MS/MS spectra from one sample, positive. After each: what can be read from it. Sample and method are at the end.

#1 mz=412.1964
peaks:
  99.0441: 38  # C5H7O2+
  229.1225: 29  # C15H17O2+
  243.1382: 30  # C16H19O2+
  257.1175: 35
  271.1331: 41  # C17H19O3+
  285.1487: 30  # C18H21O3+
  289.1436: 28  # C17H21O4+
  299.1281: 40  # C18H19O4+
  299.1644: 28  # C19H23O3+
  303.1230: 26  # C17H19O5+
  317.1388: 58  # C18H21O5+ loss of C2H9NO3
  331.1542: 49  # C19H23O5+ loss of CH7NO3
  331.1911: 27
  335.1489: 34  # C18H23O6+ loss of C2H7NO2
  345.1333: 50  # C19H21O6+ loss of CH9NO2
  349.1650: 46  # C19H25O6+ loss of CH5NO2
  359.1486: 38  # C20H23O6+ loss of 2 H2O + NH3
  359.1863: 45
  363.1442: 59  # C19H23O7+ loss of CH7NO
  377.1595: 100  # C20H25O7+ loss of H2O + NH3
  377.1980: 49
  395.1702: 69  # C20H27O8+ loss of NH3
What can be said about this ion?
Ion C20H30NO8+, likely [M+NH4]+ of C20H26O8; structure open. Estimated probability 0.98. Observed at 7.1 min.

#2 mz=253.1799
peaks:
  79.0544: 7  # C6H7+
  81.0337: 7  # C5H5O+
  81.0700: 5  # C6H9+
  91.0542: 7  # C7H7+
  93.0699: 6  # C7H9+
  95.0856: 9  # C7H11+
  99.0805: 19  # C6H11O+
  105.0699: 8  # C8H9+
  107.0855: 4  # C8H11+
  109.1012: 5  # C8H13+
  119.0856: 15  # C9H11+
  123.0804: 14  # C8H11O+
  133.1012: 8  # C10H13+
  137.0961: 12  # C9H13O+
  141.0909: 6  # C8H13O2+
  175.1482: 10  # C13H19+ loss of C2H6O3
  177.1274: 66  # C12H17O+ loss of C3H8O2
  179.1430: 8  # C12H19O+ loss of C3H6O2
  193.1587: 50  # C13H21O+ loss of C2H4O2
  203.1431: 5  # C14H19O+ loss of CH6O2
  221.1537: 100  # C14H21O2+ loss of CH4O
  253.1788: 15  # C15H25O3+ (precursor)
What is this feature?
Ion formula C15H25O3+; adduct and structure open. Estimated probability 1.00. Observed at 7.1 min.

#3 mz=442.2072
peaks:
  89.0598: 6  # C4H9O2+
  99.0441: 13  # C5H7O2+
  99.0805: 4  # C6H11O+
  115.0754: 10  # C6H11O2+
  117.0910: 100  # C6H13O2+
  175.1330: 40  # C9H19O3+
  233.1749: 14  # C12H25O4+
  251.1854: 6  # C12H27O5+
  407.1672: 4
  425.3107: 11
Annotation?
Tentative composition C21H32NO9+. Estimated probability 0.77. Observed at 7.2 min.

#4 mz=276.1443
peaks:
  105.0699: 6  # C8H9+
  107.0855: 42  # C8H11+
  121.1012: 13  # C9H13+
  131.0856: 5  # C10H11+
  149.0962: 55  # C10H13O+
  153.0910: 8  # C9H13O2+
  155.0703: 11  # C8H11O3+
  177.0910: 7  # C11H13O2+ loss of CH9NO4
  181.1223: 100  # C11H17O2+ loss of CH5NO4
  195.1016: 7  # C11H15O3+ loss of CH7NO3
  209.1173: 21
  227.1278: 17
  245.1384: 5
  259.1178: 6  # C12H19O6+ loss of NH3
  259.1541: 4
Annotation?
Ion formula C12H22NO6+; adduct and structure open. Estimated probability 0.98. Observed at 7.2 min.

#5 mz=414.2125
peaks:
  241.1232: 37
  259.1333: 42
  269.1175: 30  # C17H17O3+
  273.1489: 43  # C17H21O3+
  287.1281: 42  # C17H19O4+
  301.1439: 64  # C18H21O4+
  305.1387: 36  # C17H21O5+
  315.1592: 34  # C19H23O4+ loss of CH9NO4
  319.1179: 32  # C17H19O6+ loss of C3H13NO2
  319.1545: 71  # C18H23O5+ loss of C2H9NO3
  329.1388: 45  # C19H21O5+ loss of CH11NO3
  333.1701: 54  # C19H25O5+ loss of CH7NO3
  337.1281: 29  # C17H21O7+ loss of C3H11NO
  337.1654: 33  # C18H25O6+ loss of C2H7NO2
  347.1493: 76  # C19H23O6+ loss of CH9NO2
  351.1810: 36  # C19H27O6+ loss of CH5NO2
  361.1646: 62  # C20H25O6+ loss of 2 H2O + NH3
  365.1223: 30
  365.1602: 66  # C19H25O7+ loss of CH7NO
  379.1372: 31
  379.1755: 100  # C20H27O7+ loss of H2O + NH3
  397.1869: 41  # C20H29O8+ loss of NH3
What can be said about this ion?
Ion C20H32NO8+, likely [M+NH4]+ of C20H28O8; structure open. Estimated probability 0.99. Observed at 7.2 min.

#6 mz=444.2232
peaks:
  257.1172: 51
  271.1329: 65
  289.1079: 51
  289.1437: 55
  299.1280: 68  # C18H19O4+
  303.1227: 51
  303.1590: 48  # C18H23O4+
  317.1388: 76  # C18H21O5+
  331.1544: 84  # C19H23O5+
  335.1496: 57  # C18H23O6+
  345.1333: 56  # C19H21O6+ loss of C2H13NO3
  349.1277: 54  # C18H21O7+ loss of C3H13NO2
  349.1648: 85  # C19H25O6+ loss of C2H9NO3
  359.1488: 67  # C20H23O6+ loss of CH11NO3
  367.1761: 45  # C19H27O7+ loss of C2H7NO2
  377.1217: 54
  377.1599: 100  # C20H25O7+ loss of CH9NO2
  391.1758: 68  # C21H27O7+ loss of 2 H2O + NH3
  395.1324: 51
  395.1711: 66  # C20H27O8+ loss of CH7NO
  409.1473: 47
  409.1921: 74
Identity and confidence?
Ion C21H34NO9+, likely [M+NH4]+ of C21H30O9; structure open. Estimated probability 0.93. Observed at 7.2 min.

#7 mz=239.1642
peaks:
  93.0700: 15  # C7H9+
  95.0856: 25  # C7H11+
  97.0649: 21  # C6H9O+
  99.0805: 16  # C6H11O+
  105.0699: 22  # C8H9+
  111.0441: 17  # C6H7O2+
  113.0597: 15  # C6H9O2+
  119.0856: 41  # C9H11+
  123.0805: 25  # C8H11O+
  133.1012: 28  # C10H13+
  137.0962: 25  # C9H13O+
  147.0805: 27
  155.1068: 20  # C9H15O2+ loss of C5H8O
  161.0962: 36  # C11H13O+ loss of C3H10O2
  175.1483: 16  # C13H19+ loss of CH2O2 + H2O
  177.1275: 31  # C12H17O+ loss of C2H6O2
  179.0706: 16
  179.1068: 41  # C11H15O2+ loss of C3H8O
  193.1588: 98  # C13H21O+ loss of CH2O2
  207.1017: 39
  221.1538: 100  # C14H21O2+ loss of H2O
  239.1643: 68  # C14H23O3+ (precursor)
What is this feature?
Ion formula C14H23O3+; adduct and structure open. Estimated probability 1.00. Observed at 7.1 min.

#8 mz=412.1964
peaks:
  89.0598: 40  # C4H9O2+
  99.0441: 64  # C5H7O2+
  229.1227: 32  # C15H17O2+
  257.1173: 36
  271.1331: 41  # C17H19O3+
  285.1125: 30  # C17H17O4+
  289.1437: 36  # C17H21O4+
  299.1281: 48  # C18H19O4+
  303.1229: 36  # C17H19O5+
  317.1384: 62  # C18H21O5+ loss of C2H9NO3
  327.1595: 31
  331.1541: 47  # C19H23O5+ loss of CH7NO3
  335.1490: 39  # C18H23O6+ loss of C2H7NO2
  345.1335: 61  # C19H21O6+ loss of CH9NO2
  345.1707: 31
  349.1646: 50  # C19H25O6+ loss of CH5NO2
  359.1481: 32  # C20H23O6+ loss of 2 H2O + NH3
  359.1863: 43
  363.1441: 69  # C19H23O7+ loss of CH7NO
  377.1594: 100  # C20H25O7+ loss of H2O + NH3
  377.1978: 46
  395.1701: 64  # C20H27O8+ loss of NH3
Best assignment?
Ion C20H30NO8+, likely [M+NH4]+ of C20H26O8; structure open. Estimated probability 0.97. Observed at 7.2 min.

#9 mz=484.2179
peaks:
  83.0493: 36  # C5H7O+
  89.0598: 100  # C4H9O2+
  99.0442: 40  # C5H7O2+
  121.1013: 49  # C9H13+
  133.0860: 66  # C6H13O3+
  135.0806: 35  # C9H11O+
  145.1013: 86  # C11H13+
  163.1117: 43  # C11H15O+
  191.1066: 55  # C12H15O2+
  209.1165: 71  # C12H17O3+
  311.1290: 36
  339.1234: 35  # C20H19O5+
  343.1550: 38  # C20H23O5+
  357.1340: 43  # C20H21O6+
  371.1503: 51  # C21H23O6+
  375.1451: 36  # C20H23O7+
  389.1589: 48  # C21H25O7+ loss of C2H9NO3
  403.1743: 35  # C22H27O7+ loss of CH7NO3
  417.1478: 55
  431.2185: 37
  435.1624: 50
  449.1735: 57
Which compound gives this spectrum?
Ion formula C23H34NO10+; adduct and structure open. Estimated probability 0.99. Observed at 7.2 min.

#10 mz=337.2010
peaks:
  97.0285: 35  # C5H5O2+
  123.0804: 5  # C8H11O+
  129.0548: 5  # C6H9O3+
  133.1014: 4  # C10H13+
  151.0755: 34  # C9H11O2+
  161.0962: 6  # C11H13O+
  171.1169: 4  # C13H15+
  175.1119: 8  # C12H15O+
  179.0704: 4  # C10H11O3+
  189.1275: 14  # C13H17O+
  191.1431: 5  # C13H19O+
  207.1381: 17  # C13H19O2+
  217.1225: 8  # C14H17O2+
  235.1331: 100  # C14H19O3+
  245.1542: 4  # C16H21O2+ loss of C3H8O3
  259.1332: 5  # C16H19O3+ loss of C3H10O2
  263.1645: 5  # C16H23O3+ loss of C3H6O2
  287.1645: 5  # C18H23O3+ loss of CH6O2
  305.1744: 10  # C18H25O4+ loss of CH4O
  319.1542: 5
  319.1908: 5  # C19H27O4+ loss of H2O
  337.2013: 81  # C19H29O5+ (precursor)
Identity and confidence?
Ion formula C19H29O5+; adduct and structure open. Estimated probability 1.00. Observed at 7.2 min.

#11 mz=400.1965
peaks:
  99.0441: 100  # C5H7O2+
  217.1227: 28  # C14H17O2+
  227.1072: 33
  231.1023: 30
  245.1175: 42
  259.1339: 46  # C16H19O3+
  273.1131: 46  # C16H17O4+
  287.1288: 48  # C17H19O4+
  287.1649: 28  # C18H23O3+
  291.1236: 37  # C16H19O5+
  305.1396: 68
  319.1552: 42  # C18H23O5+ loss of CH7NO3
  323.1501: 37  # C17H23O6+ loss of C2H7NO2
  333.1344: 68  # C18H21O6+ loss of CH9NO2
  333.1708: 30
  337.1656: 46  # C18H25O6+ loss of CH5NO2
  347.1494: 33  # C19H23O6+ loss of 2 H2O + NH3
  347.1867: 35
  351.1451: 76  # C18H23O7+ loss of CH7NO
  365.1604: 85  # C19H25O7+ loss of H2O + NH3
  365.1979: 37
  383.1698: 46  # C19H27O8+ loss of NH3
Identity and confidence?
Ion C19H30NO8+, likely [M+NH4]+ of C19H26O8; structure open. Estimated probability 0.99. Observed at 7.3 min.

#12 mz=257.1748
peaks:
  79.0544: 22  # C6H7+
  81.0700: 4  # C6H9+
  91.0542: 4  # C7H7+
  93.0700: 4  # C7H9+
  95.0856: 17  # C7H11+
  97.0649: 22  # C6H9O+
  99.0805: 14  # C6H11O+
  105.0699: 6  # C8H9+
  109.1012: 9  # C8H13+
  113.0597: 16  # C6H9O2+
  119.0856: 15  # C9H11+
  123.0805: 8  # C8H11O+
  125.0598: 11  # C7H9O2+
  127.1118: 10  # C8H15O+
  133.1012: 6  # C10H13+
  137.0961: 14  # C9H13O+
  155.1067: 16  # C9H15O2+
  161.1326: 8  # C12H17+ loss of C2H8O4
  175.1482: 20  # C13H19+ loss of CH6O4
  193.1588: 100  # C13H21O+ loss of CH2O2 + H2O
  221.1537: 65  # C14H21O2+ loss of 2 H2O
  239.1643: 25  # C14H23O3+ loss of H2O
What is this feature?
Ion formula C14H25O4+; adduct and structure open. Estimated probability 1.00. Observed at 7.3 min.

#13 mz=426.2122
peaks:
  243.1387: 23  # C16H19O2+
  253.1230: 21
  257.1540: 21  # C17H21O2+
  267.1381: 23  # C18H19O2+
  271.1330: 26
  285.1488: 41  # C18H21O3+
  299.1281: 31  # C18H19O4+
  299.1644: 21  # C19H23O3+
  303.1593: 25  # C18H23O4+
  313.1440: 49  # C19H21O4+
  317.1387: 28  # C18H21O5+
  327.1594: 23  # C20H23O4+ loss of CH9NO4
  331.1546: 55  # C19H23O5+ loss of C2H9NO3
  341.1387: 26  # C20H21O5+ loss of CH11NO3
  345.1698: 45  # C20H25O5+ loss of CH7NO3
  349.1648: 25  # C19H25O6+ loss of C2H7NO2
  359.1493: 57  # C20H23O6+ loss of CH9NO2
  363.1808: 41  # C20H27O6+ loss of CH5NO2
  373.1645: 44  # C21H25O6+ loss of 2 H2O + NH3
  377.1601: 57  # C20H25O7+ loss of CH7NO
  391.1758: 100  # C21H27O7+ loss of H2O + NH3
  409.1866: 52  # C21H29O8+ loss of NH3
What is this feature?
Ion C21H32NO8+, likely [M+NH4]+ of C21H28O8; structure open. Estimated probability 0.97. Observed at 7.2 min.

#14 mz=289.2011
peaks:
  81.0701: 17  # C6H9+
  85.1013: 18  # C6H13+
  95.0856: 18  # C7H11+
  97.0649: 11  # C6H9O+
  99.0805: 9  # C6H11O+
  109.0650: 8  # C7H9O+
  111.0442: 14  # C6H7O2+
  113.0961: 19  # C7H13O+
  119.0857: 12  # C9H11+
  123.0805: 9  # C8H11O+
  125.0599: 9  # C7H9O2+
  129.0547: 13  # C6H9O3+
  133.1012: 9  # C10H13+
  137.0598: 11  # C8H9O2+
  141.0910: 9  # C8H13O2+
  155.1067: 9  # C9H15O2+
  161.1326: 8  # C12H17+
  175.1484: 12  # C13H19+
  177.1275: 13  # C12H17O+
  193.1588: 55  # C13H21O+ loss of C2H8O4
  221.1538: 100  # C14H21O2+ loss of CH8O3
  239.1643: 20  # C14H23O3+ loss of CH6O2
What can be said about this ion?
Ion C15H29O5+, likely [M+H]+ of C15H28O5; structure open. Estimated probability 0.99. Observed at 7.2 min.

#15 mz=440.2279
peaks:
  271.1329: 32
  285.1120: 32
  299.1277: 34
  299.1641: 40  # C19H23O3+
  313.1433: 33  # C19H21O4+
  327.1225: 35  # C19H19O5+
  327.1595: 54  # C20H23O4+
  341.1754: 33  # C21H25O4+ loss of CH9NO4
  345.1326: 47  # C19H21O6+ loss of C3H13NO2
  345.1701: 63  # C20H25O5+ loss of C2H9NO3
  355.1541: 33  # C21H23O5+ loss of CH11NO3
  359.1856: 54  # C21H27O5+ loss of CH7NO3
  373.1270: 34
  373.1653: 54  # C21H25O6+ loss of CH9NO2
  377.1588: 47  # C20H25O7+ loss of C2H9NO
  387.1811: 63  # C22H27O6+ loss of 2 H2O + NH3
  391.1381: 53
  391.1765: 41  # C21H27O7+ loss of CH7NO
  405.1524: 51
  405.1910: 100  # C22H29O7+ loss of H2O + NH3
  423.1635: 50
  423.2041: 43
Annotation?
Ion C22H34NO8+, likely [M+NH4]+ of C22H30O8; structure open. Estimated probability 0.95. Observed at 7.2 min.

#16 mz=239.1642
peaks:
  79.0544: 14  # C6H7+
  91.0543: 7  # C7H7+
  93.0699: 9  # C7H9+
  95.0856: 25  # C7H11+
  97.0649: 31  # C6H9O+
  99.0805: 12  # C6H11O+
  105.0699: 9  # C8H9+
  109.1012: 15  # C8H13+
  113.0597: 21  # C6H9O2+
  119.0856: 21  # C9H11+
  123.0805: 11  # C8H11O+
  125.0598: 15  # C7H9O2+
  127.1118: 12  # C8H15O+
  133.1012: 10  # C10H13+
  137.0962: 25  # C9H13O+
  155.1067: 23  # C9H15O2+ loss of C5H8O
  161.1326: 10  # C12H17+ loss of C2H6O3
  175.1482: 16  # C13H19+ loss of CH2O2 + H2O
  177.1275: 16  # C12H17O+ loss of C2H6O2
  193.1588: 100  # C13H21O+ loss of CH2O2
  221.1537: 78  # C14H21O2+ loss of H2O
  239.1642: 48  # C14H23O3+ (precursor)
What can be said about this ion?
Ion formula C14H23O3+; adduct and structure open. Estimated probability 1.00. Co-elutes with scan 12, which gives this ion as a fragment: possibly formed in the source. Observed at 7.3 min.

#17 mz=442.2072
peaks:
  115.0755: 13  # C6H11O2+
  117.0911: 100  # C6H13O2+
  175.1331: 44  # C9H19O3+
  233.1746: 12  # C12H25O4+
  269.1178: 11
  287.1281: 12
  301.1441: 11  # C18H21O4+
  315.1230: 13  # C18H19O5+
  329.1388: 15  # C19H21O5+
  333.1336: 10  # C18H21O6+
  347.1495: 17  # C19H23O6+ loss of C2H9NO3
  357.1336: 9  # C20H21O6+ loss of CH11NO3
  361.1653: 11  # C20H25O6+ loss of CH7NO3
  365.1606: 11  # C19H25O7+ loss of C2H7NO2
  375.1441: 17  # C20H23O7+ loss of CH9NO2
  379.1761: 14  # C20H27O7+ loss of CH5NO2
  389.1593: 12  # C21H25O7+ loss of 2 H2O + NH3
  393.1535: 18
  407.1703: 21  # C21H27O8+ loss of H2O + NH3
  410.2284: 12
  425.1819: 12  # C21H29O9+ loss of NH3
  425.3088: 10
Annotation?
Ion C21H32NO9+, likely [M+NH4]+ of C21H28O9; structure open. Estimated probability 0.95. Observed at 7.1 min.

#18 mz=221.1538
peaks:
  79.0545: 9  # C6H7+
  91.0543: 7  # C7H7+
  93.0700: 9  # C7H9+
  95.0856: 10  # C7H11+
  99.0805: 12  # C6H11O+
  105.0700: 12  # C8H9+
  119.0857: 15  # C9H11+
  123.0805: 16  # C8H11O+ loss of C6H10O
  133.1013: 14  # C10H13+ loss of C4H8O2
  137.0963: 9  # C9H13O+ loss of C5H8O
  147.0806: 10  # C10H11O+ loss of C4H10O
  161.0598: 8
  161.0963: 20  # C11H13O+ loss of C3H8O
  161.1327: 12  # C12H17+ loss of C2H4O2
  175.1483: 11  # C13H19+ loss of CH2O2
  177.1275: 71  # C12H17O+ loss of C2H4O
  189.0550: 27
  193.1588: 100  # C13H21O+ loss of CO
  203.0703: 13
  203.1432: 8  # C14H19O+ loss of H2O
  207.0659: 9
  221.1537: 68  # C14H21O2+ (precursor)
Best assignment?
Ion formula C14H21O2+; adduct and structure open. Estimated probability 1.00. Observed at 7.1 min.

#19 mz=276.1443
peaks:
  87.0442: 34  # C4H7O2+
  107.0856: 4  # C8H11+
  121.1012: 5  # C9H13+
  149.0963: 8  # C10H13O+
  155.0704: 100  # C8H11O3+
  167.1069: 11  # C10H15O2+
  172.9557: 6
  173.0811: 21  # C8H13O4+
  181.1224: 10  # C11H17O2+ loss of CH5NO4
  209.1174: 4
  241.1072: 11  # C12H17O5+ loss of H2O + NH3
  259.1179: 57  # C12H19O6+ loss of NH3
  276.1443: 16  # C12H22NO6+ (precursor)
What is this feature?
Ion formula C12H22NO6+; adduct and structure open. Estimated probability 1.00. Observed at 7.1 min.

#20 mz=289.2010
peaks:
  79.0544: 14  # C6H7+
  81.0700: 14  # C6H9+
  85.1013: 11  # C6H13+
  95.0855: 18  # C7H11+
  97.0648: 12  # C6H9O+
  99.0804: 12  # C6H11O+
  101.0597: 10  # C5H9O2+
  111.0440: 9  # C6H7O2+
  113.0597: 10  # C6H9O2+
  113.0961: 11  # C7H13O+
  119.0855: 13  # C9H11+
  125.0597: 9  # C7H9O2+
  129.0546: 17  # C6H9O3+
  137.0598: 13  # C8H9O2+
  137.0961: 11  # C9H13O+
  155.1067: 15  # C9H15O2+
  161.1325: 10  # C12H17+
  175.1482: 18  # C13H19+
  179.1430: 12  # C12H19O+
  193.1587: 85  # C13H21O+ loss of C2H8O4
  221.1537: 100  # C14H21O2+ loss of CH8O3
  239.1642: 33  # C14H23O3+ loss of CH6O2
What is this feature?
Ion C15H29O5+, likely [M+H]+ of C15H28O5; structure open. Estimated probability 1.00. Observed at 7.3 min.

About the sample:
Source given for the study: environmental samples
Instrument: Q Exactive
Preparation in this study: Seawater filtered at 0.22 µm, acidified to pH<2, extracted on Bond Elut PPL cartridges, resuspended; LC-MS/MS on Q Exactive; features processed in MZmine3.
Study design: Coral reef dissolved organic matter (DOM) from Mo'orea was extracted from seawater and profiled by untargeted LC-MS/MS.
Method: Q Exactive LC-MS/MS, PPL extract
Material: seawater DOM (PPL extract)
Setting: coral reef, Mo'orea
Title: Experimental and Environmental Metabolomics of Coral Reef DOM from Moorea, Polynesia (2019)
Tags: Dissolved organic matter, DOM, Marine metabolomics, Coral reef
